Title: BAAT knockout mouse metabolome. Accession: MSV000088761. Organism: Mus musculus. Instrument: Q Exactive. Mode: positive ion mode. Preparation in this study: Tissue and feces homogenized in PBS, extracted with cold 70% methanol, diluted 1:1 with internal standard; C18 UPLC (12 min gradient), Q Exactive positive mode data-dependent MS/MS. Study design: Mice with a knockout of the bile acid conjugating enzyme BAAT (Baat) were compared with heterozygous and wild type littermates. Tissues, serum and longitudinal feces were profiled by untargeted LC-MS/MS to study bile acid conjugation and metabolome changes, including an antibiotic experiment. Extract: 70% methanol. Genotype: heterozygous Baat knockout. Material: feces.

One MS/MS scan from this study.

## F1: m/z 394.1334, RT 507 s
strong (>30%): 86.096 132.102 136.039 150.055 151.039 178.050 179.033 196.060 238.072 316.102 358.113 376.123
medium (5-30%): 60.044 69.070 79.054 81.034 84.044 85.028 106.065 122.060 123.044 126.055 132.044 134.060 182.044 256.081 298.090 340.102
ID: The ion is C15H24NO11+.
Peak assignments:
60.044: C2H6NO+
69.070: C5H9+
79.054: C6H7+
81.034: C5H5O+
84.044: C4H6NO+
85.028: C4H5O2+
86.096: C5H12N+
106.065: C7H8N+
122.060: C7H8NO+
123.044: C7H7O2+
126.055: C6H8NO2+
132.044: C8H6NO+
132.102: C6H14NO2+
134.060: C8H8NO+
136.039: C7H6NO2+
150.055: C8H8NO2+
151.039: C8H7O3+
178.050: C9H8NO3+
179.033: C9H7O4+
182.044: C8H8NO4+
196.060: C9H10NO4+ (C6H14O7 lost)
256.081: C11H14NO6+ (C4H10O5 lost)
316.102: C13H18NO8+ (C2H6O3 lost)
340.102: C15H18NO8+ (3 H2O lost)
358.113: C15H20NO9+ (2 H2O lost)
376.123: C15H22NO10+ (H2O lost)
